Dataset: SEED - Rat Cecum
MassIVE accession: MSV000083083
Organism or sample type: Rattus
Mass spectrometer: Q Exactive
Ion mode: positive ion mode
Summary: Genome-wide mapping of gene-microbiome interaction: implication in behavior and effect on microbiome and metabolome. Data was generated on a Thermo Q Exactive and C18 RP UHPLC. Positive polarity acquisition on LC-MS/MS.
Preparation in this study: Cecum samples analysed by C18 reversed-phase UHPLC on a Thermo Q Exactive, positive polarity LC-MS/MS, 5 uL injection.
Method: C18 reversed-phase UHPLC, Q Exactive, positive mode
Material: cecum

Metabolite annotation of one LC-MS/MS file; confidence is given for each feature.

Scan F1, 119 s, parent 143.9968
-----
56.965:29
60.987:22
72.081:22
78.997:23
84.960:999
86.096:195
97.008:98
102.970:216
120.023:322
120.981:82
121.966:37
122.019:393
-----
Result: Not annotated.

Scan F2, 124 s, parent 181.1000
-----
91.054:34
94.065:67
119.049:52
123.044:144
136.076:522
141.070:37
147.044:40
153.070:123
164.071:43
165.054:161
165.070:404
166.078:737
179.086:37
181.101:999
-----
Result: The ion is C14H13+.
Fragment ions: 181.101 = C14H13+ (precursor) | 166.078 = C13H10+• | 165.070 = C13H9+ | 153.070 = C12H9+ | 141.070 = C11H9+ | 91.054 = C7H7+

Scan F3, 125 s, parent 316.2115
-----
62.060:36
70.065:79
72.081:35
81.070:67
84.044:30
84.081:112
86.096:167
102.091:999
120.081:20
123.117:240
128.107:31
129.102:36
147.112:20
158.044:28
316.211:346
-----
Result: C16H30NO5+; most likely C16H29NO5 as [M+H]+. No structure assigned. Likely class: Fatty Acyls.
Chance of each structure for C16H29NO5 [M+H]+: COC(=O)CCC(=O)OCCN1C(C)(C)CC(O)CC1(C)C 0.10 | CC1(C)CC(OC(=O)CCCC(=O)O)CC(C)(C)N1CCO (in silico) 0.04 | COC(=O)CCC(=O)OC1CC(C)(C)N(CCO)C(C)(C)C1 (in silico) 0.04 | something else 0.82
Fragment ions: 316.211 = C16H30NO5+ (precursor) | 123.117 = C9H15+ | 102.091 = C5H12NO+ | 86.096 = C5H12N+ | 84.081 = C5H10N+ | 81.070 = C6H9+ | 70.065 = C4H8N+

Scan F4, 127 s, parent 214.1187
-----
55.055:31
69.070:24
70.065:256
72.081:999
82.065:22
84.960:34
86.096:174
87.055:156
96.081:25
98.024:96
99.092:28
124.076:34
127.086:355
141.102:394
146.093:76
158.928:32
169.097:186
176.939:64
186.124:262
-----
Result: The ion is C9H16N3O3+. Likely class: Carboxylic acids and derivatives.
Chance of each structure: Asn-Val, CC(C)C(NC(=O)C(N)CC(N)=O)C(=O)O as [M+H-H2O]+ 0.14 | 2-[(2S,5S)-3,6-dioxo-5-propan-2-ylpiperazin-2-yl]acetamide, CC(C)C1NC(=O)C(CC(N)=O)NC1=O as [M+H]+ (in silico) 0.07 | something else 0.79
Fragment ions: 186.124 = C8H16N3O2+ | 169.097 = C8H13N2O2+ | 146.093 = C5H12N3O2+ | 141.102 = C7H13N2O+ | 127.086 = C6H11N2O+ | 98.024 = C4H4NO2+ | 87.055 = C3H7N2O+ | 86.096 = C5H12N+ | 72.081 = C4H10N+ | 70.065 = C4H8N+

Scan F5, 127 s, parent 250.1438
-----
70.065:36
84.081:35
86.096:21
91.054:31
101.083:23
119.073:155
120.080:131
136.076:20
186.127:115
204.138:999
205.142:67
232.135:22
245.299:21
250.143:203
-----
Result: The ion is C14H20NO3+.
Fragment ions: 250.143 = C14H20NO3+ (precursor) | 204.138 = C13H18NO+ | 186.127 = C13H16N+ | 120.080 = C8H10N+ | 119.073 = C8H9N+•

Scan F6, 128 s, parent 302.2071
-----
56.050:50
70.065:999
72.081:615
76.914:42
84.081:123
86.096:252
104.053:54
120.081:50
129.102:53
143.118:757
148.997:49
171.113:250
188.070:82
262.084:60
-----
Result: C14H28N3O4+; most likely C14H27N3O4 as [M+H]+. No structure assigned.
Chance of each structure for C14H27N3O4 [M+H]+: Ala-Val-Ile, CCC(C)C(NC(=O)C(NC(=O)C(C)N)C(C)C)C(=O)O 0.17 | Ala-Val-Leu, CC(C)CC(NC(=O)C(NC(=O)C(C)N)C(C)C)C(=O)O 0.12 | something else 0.71
Fragment ions: 171.113 = C8H15N2O2+ | 143.118 = C7H15N2O+ | 129.102 = C6H13N2O+ | 120.081 = C8H10N+ | 86.096 = C5H12N+ | 84.081 = C5H10N+ | 72.081 = C4H10N+ | 70.065 = C4H8N+ | 56.050 = C3H6N+

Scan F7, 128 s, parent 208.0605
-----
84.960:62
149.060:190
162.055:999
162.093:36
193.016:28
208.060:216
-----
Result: C10H10NO4+; most likely C10H9NO4 as [M+H]+. No structure assigned.
Fragment ions: 208.060 = C10H10NO4+ (precursor) | 162.055 = C9H8NO2+ | 149.060 = C9H9O2+

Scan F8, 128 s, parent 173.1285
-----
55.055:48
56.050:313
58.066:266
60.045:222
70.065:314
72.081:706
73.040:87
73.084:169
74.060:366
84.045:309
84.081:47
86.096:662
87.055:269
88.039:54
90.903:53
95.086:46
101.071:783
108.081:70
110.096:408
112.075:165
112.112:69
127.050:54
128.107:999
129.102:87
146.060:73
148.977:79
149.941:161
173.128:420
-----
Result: The ion is C8H17N2O2+.
Fragment ions: 173.128 = C8H17N2O2+ (precursor) | 129.102 = C6H13N2O+ | 128.107 = C7H14NO+ | 112.112 = C7H14N+ | 112.075 = C6H10NO+ | 110.096 = C7H12N+ | 108.081 = C7H10N+ | 101.071 = C4H9N2O+ | 95.086 = C7H11+ | 88.039 = C3H6NO2+ | 87.055 = C3H7N2O+ | 86.096 = C5H12N+ | 84.081 = C5H10N+ | 84.045 = C4H6NO+ | 74.060 = C3H8NO+ | 73.040 = C2H5N2O+ | 72.081 = C4H10N+ | 70.065 = C4H8N+ | 60.045 = C2H6NO+ | 58.066 = C3H8N+ | 56.050 = C3H6N+ | 55.055 = C4H7+

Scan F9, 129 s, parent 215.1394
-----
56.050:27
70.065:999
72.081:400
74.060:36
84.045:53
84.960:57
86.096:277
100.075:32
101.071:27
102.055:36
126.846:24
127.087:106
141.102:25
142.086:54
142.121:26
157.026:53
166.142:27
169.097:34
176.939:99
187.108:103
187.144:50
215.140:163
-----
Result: C10H19N2O3+; most likely C10H18N2O3 as [M+H]+. No structure assigned. Likely class: Carboxylic acids and derivatives.
Fragment ions: 215.140 = C10H19N2O3+ (precursor) | 187.144 = C9H19N2O2+ | 187.108 = C8H15N2O3+ | 142.086 = C7H12NO2+ | 127.087 = C6H11N2O+ | 86.096 = C5H12N+ | 84.045 = C4H6NO+ | 72.081 = C4H10N+ | 70.065 = C4H8N+

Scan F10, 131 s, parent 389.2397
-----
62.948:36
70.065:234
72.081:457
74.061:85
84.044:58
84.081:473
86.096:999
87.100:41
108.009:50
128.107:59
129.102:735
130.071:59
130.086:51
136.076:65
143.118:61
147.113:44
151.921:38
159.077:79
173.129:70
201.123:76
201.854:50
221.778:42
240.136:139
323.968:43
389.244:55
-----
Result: C17H33N4O6+; most likely C17H32N4O6 as [M+H]+. No structure assigned. Likely class: Polypeptides.
Fragment ions: 201.123 = C9H17N2O3+ | 159.077 = C6H11N2O3+ | 147.113 = C6H15N2O2+ | 143.118 = C7H15N2O+ | 136.076 = C8H10NO+ | 130.086 = C6H12NO2+ | 129.102 = C6H13N2O+ | 128.107 = C7H14NO+ | 86.096 = C5H12N+ | 84.081 = C5H10N+ | 84.044 = C4H6NO+ | 74.061 = C3H8NO+ | 72.081 = C4H10N+ | 70.065 = C4H8N+

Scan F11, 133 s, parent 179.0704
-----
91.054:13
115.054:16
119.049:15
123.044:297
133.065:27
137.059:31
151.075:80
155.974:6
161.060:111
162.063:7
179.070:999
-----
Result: C10H11O3+; most likely C10H10O3 as [M+H]+. No structure assigned.
Chance of each structure for C10H10O3 [M+H]+: 5,6-dihydroxy-2-methyl-2,3-dihydroinden-1-one, CC1Cc2cc(O)c(O)cc2C1=O 0.18 | 3-(3,4-dihydroxyphenyl)-2-methylprop-2-enal, CC(C=O)=Cc1ccc(O)c(O)c1 0.04 | 6,7-dihydroxy-3,4-dihydro-2H-naphthalen-1-one, O=C1CCCc2cc(O)c(O)cc21 0.03 | something else 0.75
Fragment ions: 179.070 = C10H11O3+ (precursor) | 161.060 = C10H9O2+ | 151.075 = C9H11O2+ | 137.059 = C8H9O2+ | 133.065 = C9H9O+ | 123.044 = C7H7O2+ | 119.049 = C8H7O+ | 115.054 = C9H7+ | 91.054 = C7H7+

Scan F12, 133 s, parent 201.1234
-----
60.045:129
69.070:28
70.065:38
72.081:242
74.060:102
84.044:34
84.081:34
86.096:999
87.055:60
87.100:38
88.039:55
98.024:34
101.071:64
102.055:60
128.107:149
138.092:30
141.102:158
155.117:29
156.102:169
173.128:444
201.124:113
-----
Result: C9H17N2O3+; most likely C9H16N2O3 as [M+H]+. No structure assigned. Likely class: Carboxylic acids and derivatives.
Chance of each structure for C9H16N2O3 [M+H]+: Cyclo-(Ile-Ser), CCC(C)C1NC(=O)C(CO)NC1=O 0.22 | CC(C)CC1N=C(O)C(CO)N=C1O 0.19 | something else 0.59
Fragment ions: 201.124 = C9H17N2O3+ (precursor) | 173.128 = C8H17N2O2+ | 156.102 = C8H14NO2+ | 141.102 = C7H13N2O+ | 128.107 = C7H14NO+ | 102.055 = C4H8NO2+ | 101.071 = C4H9N2O+ | 88.039 = C3H6NO2+ | 87.055 = C3H7N2O+ | 86.096 = C5H12N+ | 74.060 = C3H8NO+ | 72.081 = C4H10N+ | 60.045 = C2H6NO+

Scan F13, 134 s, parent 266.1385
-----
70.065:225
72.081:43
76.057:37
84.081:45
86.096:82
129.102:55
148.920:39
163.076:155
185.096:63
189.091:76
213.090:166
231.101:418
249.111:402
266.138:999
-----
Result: The ion is C14H20NO4+.
Fragment ions: 266.138 = C14H20NO4+ (precursor) | 249.111 = C14H17O4+ | 231.101 = C14H15O3+ | 213.090 = C14H13O2+ | 189.091 = C12H13O2+ | 185.096 = C13H13O+ | 163.076 = C10H11O2+

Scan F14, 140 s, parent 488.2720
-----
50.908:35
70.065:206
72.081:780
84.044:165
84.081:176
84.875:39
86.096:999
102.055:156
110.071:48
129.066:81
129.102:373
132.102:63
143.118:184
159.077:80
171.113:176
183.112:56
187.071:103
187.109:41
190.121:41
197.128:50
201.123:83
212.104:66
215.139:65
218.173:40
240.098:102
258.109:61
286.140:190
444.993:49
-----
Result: C21H38N5O8+; most likely C21H37N5O8 as [M+H]+. No structure assigned.
Fragment ions: 286.140 = C12H20N3O5+ | 258.109 = C10H16N3O5+ | 240.098 = C10H14N3O4+ | 215.139 = C10H19N2O3+ | 212.104 = C9H14N3O3+ | 201.123 = C9H17N2O3+ | 197.128 = C10H17N2O2+ | 187.071 = C7H11N2O4+ | 171.113 = C8H15N2O2+ | 159.077 = C6H11N2O3+ | 143.118 = C7H15N2O+ | 132.102 = C6H14NO2+ | 129.102 = C6H13N2O+ | 129.066 = C5H9N2O2+ | 110.071 = C5H8N3+ | 102.055 = C4H8NO2+ | 86.096 = C5H12N+ | 84.081 = C5H10N+ | 84.044 = C4H6NO+ | 72.081 = C4H10N+ | 70.065 = C4H8N+

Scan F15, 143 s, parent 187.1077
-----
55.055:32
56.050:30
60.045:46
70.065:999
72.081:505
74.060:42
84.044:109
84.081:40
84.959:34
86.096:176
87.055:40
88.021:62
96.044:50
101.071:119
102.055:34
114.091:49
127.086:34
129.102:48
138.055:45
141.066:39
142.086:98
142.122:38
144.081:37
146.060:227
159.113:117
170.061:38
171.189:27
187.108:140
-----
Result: C8H15N2O3+; most likely C8H14N2O3 as [M+H]+. No structure assigned.
Chance of each structure for C8H14N2O3 [M+H]+: H-pro-ala-oh, CC(NC(=O)C1CCCN1)C(=O)O 0.33 | 3-(hydroxymethyl)-6-propan-2-ylpiperazine-2,5-dione, CC(C)C1NC(=O)C(CO)NC1=O 0.03 | something else 0.64
Fragment ions: 187.108 = C8H15N2O3+ (precursor) | 159.113 = C7H15N2O2+ | 142.086 = C7H12NO2+ | 138.055 = C7H8NO2+ | 129.102 = C6H13N2O+ | 114.091 = C6H12NO+ | 101.071 = C4H9N2O+ | 96.044 = C5H6NO+ | 86.096 = C5H12N+ | 84.044 = C4H6NO+ | 74.060 = C3H8NO+ | 72.081 = C4H10N+ | 70.065 = C4H8N+ | 60.045 = C2H6NO+

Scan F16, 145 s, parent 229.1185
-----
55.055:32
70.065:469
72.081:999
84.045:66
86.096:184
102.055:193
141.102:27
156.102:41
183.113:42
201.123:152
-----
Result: Best ion formula, uncertain: C10H17N2O4+. Likely class: Carboxylic acids and derivatives.
Fragment ions: 201.123 = C9H17N2O3+ | 183.113 = C9H15N2O2+ | 156.102 = C8H14NO2+ | 102.055 = C4H8NO2+ | 86.096 = C5H12N+ | 84.045 = C4H6NO+ | 72.081 = C4H10N+ | 70.065 = C4H8N+

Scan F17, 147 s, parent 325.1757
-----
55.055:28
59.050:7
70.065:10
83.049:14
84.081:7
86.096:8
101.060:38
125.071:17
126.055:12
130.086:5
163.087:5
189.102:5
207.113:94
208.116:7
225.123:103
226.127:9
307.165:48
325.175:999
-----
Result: Best ion formula, uncertain: C16H25N2O5+.
Fragment ions: 325.175 = C16H25N2O5+ (precursor) | 307.165 = C16H23N2O4+ | 225.123 = C11H17N2O3+ | 207.113 = C11H15N2O2+ | 189.102 = C11H13N2O+ | 163.087 = C9H11N2O+ | 130.086 = C6H12NO2+ | 126.055 = C6H8NO2+ | 125.071 = C6H9N2O+ | 101.060 = C5H9O2+ | 86.096 = C5H12N+ | 84.081 = C5H10N+ | 83.049 = C5H7O+ | 70.065 = C4H8N+ | 59.050 = C3H7O+ | 55.055 = C4H7+

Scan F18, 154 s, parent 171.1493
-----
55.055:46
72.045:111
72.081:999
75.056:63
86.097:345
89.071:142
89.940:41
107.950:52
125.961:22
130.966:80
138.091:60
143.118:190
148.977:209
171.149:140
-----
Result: C9H19N2O+; most likely C9H18N2O as [M+H]+. No structure assigned.
Chance of each structure for C9H18N2O [M+H]+: 3-Cyclohexyl-1,1-dimethylurea, CN(C)C(=O)NC1CCCCC1 0.11 | something else 0.89
Fragment ions: 171.149 = C9H19N2O+ (precursor) | 143.118 = C7H15N2O+ | 89.071 = C3H9N2O+ | 86.097 = C5H12N+ | 75.056 = C2H7N2O+ | 72.081 = C4H10N+ | 72.045 = C3H6NO+ | 55.055 = C4H7+

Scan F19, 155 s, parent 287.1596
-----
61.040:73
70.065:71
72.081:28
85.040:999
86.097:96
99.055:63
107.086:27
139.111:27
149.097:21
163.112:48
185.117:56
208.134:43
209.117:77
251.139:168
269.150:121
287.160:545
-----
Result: Best ion formula, uncertain: C13H23N2O5+.
Fragment ions: 287.160 = C13H23N2O5+ (precursor) | 269.150 = C13H21N2O4+ | 251.139 = C13H19N2O3+ | 209.117 = C12H17O3+ | 208.134 = C12H18NO2+ | 185.117 = C10H17O3+ | 163.112 = C11H15O+ | 99.055 = C4H7N2O+ | 86.097 = C5H12N+ | 85.040 = C3H5N2O+ | 70.065 = C4H8N+

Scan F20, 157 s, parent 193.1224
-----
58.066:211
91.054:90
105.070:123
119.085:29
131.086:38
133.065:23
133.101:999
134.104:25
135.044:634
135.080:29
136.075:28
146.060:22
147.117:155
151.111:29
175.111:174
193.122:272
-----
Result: The ion is C12H17O2+.
Fragment ions: 193.122 = C12H17O2+ (precursor) | 175.111 = C12H15O+ | 147.117 = C11H15+ | 135.044 = C8H7O2+ | 133.101 = C10H13+ | 105.070 = C8H9+ | 91.054 = C7H7+

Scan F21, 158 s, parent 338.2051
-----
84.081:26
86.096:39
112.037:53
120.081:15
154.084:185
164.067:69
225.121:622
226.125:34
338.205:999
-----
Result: C15H29N3NaO4+; most likely C15H29N3O4 as [M+Na]+. No structure assigned.
Fragment ions: 338.205 = C15H29N3NaO4+ (precursor) | 225.121 = C9H18N2NaO3+ | 154.084 = C6H13NNaO2+ | 112.037 = C3H7NNaO2+ | 86.096 = C5H12N+ | 84.081 = C5H10N+

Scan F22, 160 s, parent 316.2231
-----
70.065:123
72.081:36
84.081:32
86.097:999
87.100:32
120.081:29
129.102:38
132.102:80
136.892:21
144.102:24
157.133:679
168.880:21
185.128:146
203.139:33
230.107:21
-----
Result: C15H30N3O4+; most likely C15H29N3O4 as [M+H]+. No structure assigned.
Chance of each structure for C15H29N3O4 [M+H]+: Ala-Ile-Ile, CCC(C)C(NC(=O)C(NC(=O)C(C)N)C(C)CC)C(=O)O 0.08 | Ala-Ile-Leu, CCC(C)C(NC(=O)C(C)N)C(=O)NC(CC(C)C)C(=O)O 0.06 | Ala-Leu-Ile, CCC(C)C(NC(=O)C(CC(C)C)NC(=O)C(C)N)C(=O)O 0.05 | Ala-Leu-Leu, CC(C)CC(NC(=O)C(CC(C)C)NC(=O)C(C)N)C(=O)O 0.03 | something else 0.78
Fragment ions: 185.128 = C9H17N2O2+ | 157.133 = C8H17N2O+ | 132.102 = C6H14NO2+ | 86.097 = C5H12N+ | 70.065 = C4H8N+
